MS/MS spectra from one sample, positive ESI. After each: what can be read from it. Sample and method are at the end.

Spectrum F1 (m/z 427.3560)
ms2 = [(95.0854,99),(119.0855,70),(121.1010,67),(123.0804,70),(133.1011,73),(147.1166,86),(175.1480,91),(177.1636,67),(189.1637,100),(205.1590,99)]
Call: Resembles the [M+H]+ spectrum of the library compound (CC(=CCCC(C)C1CCC2(C)C3=CCC4C(C)(C)C(=O)CCC4(C)C3CCC12C)C(=O)O, m/z 455.3520); the precursor differs by -CO. Formula C29H46O2, [M+H]+. The scaffold is a hypothesis. Eluted at 6.7 min.
Peaks:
  95.0854 C7H11+
  119.0855 C9H11+
  121.1010 C9H13+
  123.0804 C8H11O+
  133.1011 C10H13+
  147.1166 C11H15+
  175.1480 C13H19+
  177.1636 C13H21+
  189.1637 C14H21+
  205.1590 C14H21O+

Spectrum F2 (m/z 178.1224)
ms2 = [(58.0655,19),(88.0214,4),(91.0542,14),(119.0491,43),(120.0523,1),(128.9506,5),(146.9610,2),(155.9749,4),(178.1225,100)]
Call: Composition C11H16NO+; not identified further. Eluted at 6.8 min.
Peaks:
  58.0655 C3H8N+
  91.0542 C7H7+ (loss of C4H9NO)
  119.0491 C8H7O+ (loss of C3H9N)
  178.1225 C11H16NO+ precursor
Ranked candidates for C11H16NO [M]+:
  (3-formylphenyl)methyl-trimethylazanium, C[N+](C)(C)Cc1cccc(C=O)c1: 34%
  (2-formylphenyl)methyl-trimethylazanium, C[N+](C)(C)Cc1ccccc1C=O: 27%
  trimethyl(phenacyl)azanium, C[N+](C)(C)CC(=O)c1ccccc1: 16%
  (4-formylphenyl)methyl-trimethylazanium, C[N+](C)(C)Cc1ccc(C=O)cc1: 4%
  something else: 19%

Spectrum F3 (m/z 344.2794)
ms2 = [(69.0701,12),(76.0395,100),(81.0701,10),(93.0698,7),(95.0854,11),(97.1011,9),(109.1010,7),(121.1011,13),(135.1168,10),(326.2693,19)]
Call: Composition C19H38NO4+; not identified further. Likely class: Carboxylic acids and derivatives. Eluted at 6.7 min.
Peaks:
  69.0701 C5H9+
  76.0395 C2H6NO2+
  81.0701 C6H9+
  93.0698 C7H9+
  95.0854 C7H11+
  97.1011 C7H13+
  109.1010 C8H13+
  121.1011 C9H13+
  135.1168 C10H15+
  326.2693 C19H36NO3+ (loss of H2O)

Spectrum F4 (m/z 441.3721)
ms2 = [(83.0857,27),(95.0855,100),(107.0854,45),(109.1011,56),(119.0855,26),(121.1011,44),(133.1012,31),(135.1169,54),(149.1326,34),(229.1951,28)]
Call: C30H49O2+; most likely C30H48O2 as [M+H]+. No structure assigned. Eluted at 6.9 min.
Peaks:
  83.0857 C6H11+
  95.0855 C7H11+
  107.0854 C8H11+
  109.1011 C8H13+
  119.0855 C9H11+
  121.1011 C9H13+
  133.1012 C10H13+
  135.1169 C10H15+
  149.1326 C11H17+
  229.1951 C17H25+
Ranked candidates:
  Soyaspongenol C, CC1(C)C=CC2(C)CCC3(C)C(=CCC4C5(C)CCC(O)C(C)(CO)C5CCC43C)C2C1 as [M+H]+: 21%
  soyasapogenol B, CC1(C)CC(O)C2(C)CCC3(C)C(=CCC4C5(C)CCC(O)C(C)(CO)C5CCC43C)C2C1 as [M+H-H2O]+: 8%
  CC1C(=O)CCC2C1(C)CCC1C2(C)CCC2(C)C3CC(C)(CO)CCC3(CO)CCC12C as [M+H-H2O]+: 3%
  something else: 68%

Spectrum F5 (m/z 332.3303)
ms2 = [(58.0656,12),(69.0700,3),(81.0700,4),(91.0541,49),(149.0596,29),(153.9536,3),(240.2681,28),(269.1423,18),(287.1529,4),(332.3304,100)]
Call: [M]+ of C23H42N: Benzyl-dimethyl-tetradecylammonium, CCCCCCCCCCCCCC[N+](C)(C)Cc1ccccc1, or an isomer much like it. Likely class: Benzene and substituted derivatives. Eluted at 6.9 min.
Peaks:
  58.0656 C3H8N+
  69.0700 C5H9+
  81.0700 C6H9+
  91.0541 C7H7+
  240.2681 C16H34N+ (loss of C7H8)
  332.3304 C23H42N+ precursor
Ranked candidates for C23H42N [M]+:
  Benzyl-dimethyl-tetradecylammonium, CCCCCCCCCCCCCC[N+](C)(C)Cc1ccccc1: 92%
  something else: 8%

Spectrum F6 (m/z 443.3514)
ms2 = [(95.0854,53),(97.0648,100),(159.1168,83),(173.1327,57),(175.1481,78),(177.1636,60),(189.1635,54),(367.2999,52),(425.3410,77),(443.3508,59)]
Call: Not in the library, but it fragments like a known compound (C=C(C)C1CCC2(C(=O)O)CCC3(C)C(CCC4C5(C)CCC(=O)C(C)(C)C5C(O)CC43C)C12) offset by -27.9949 = -CO. That gives C29H46O3 ([M+H]+). The formula is firmer than the structure. Eluted at 6.7 min.
Peaks:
  95.0854 C7H11+
  159.1168 C12H15+
  173.1327 C13H17+
  175.1481 C13H19+
  177.1636 C13H21+
  189.1635 C14H21+
  425.3410 C29H45O2+ (loss of H2O)
  443.3508 C29H47O3+ precursor

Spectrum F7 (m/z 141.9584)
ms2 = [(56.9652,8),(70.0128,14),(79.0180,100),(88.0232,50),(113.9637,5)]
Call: No confident match or formula. Eluted at 6.9 min.

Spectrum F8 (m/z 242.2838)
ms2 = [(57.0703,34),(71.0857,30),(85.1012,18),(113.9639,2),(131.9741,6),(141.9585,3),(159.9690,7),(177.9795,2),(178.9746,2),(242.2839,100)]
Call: Composition C16H36N+; not identified further. Likely class: Organonitrogen compounds. Eluted at 6.7 min.
Peaks:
  57.0703 C4H9+
  71.0857 C5H11+
  85.1012 C6H13+
  242.2839 C16H36N+ precursor

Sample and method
Source: Mus musculus
MS platform: Q Exactive
Preparation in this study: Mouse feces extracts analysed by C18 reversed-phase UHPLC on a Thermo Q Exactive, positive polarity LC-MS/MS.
Medium: normal chow diet
Material: feces
Genotype: wild type
Title: SEED - Fpr1
Repository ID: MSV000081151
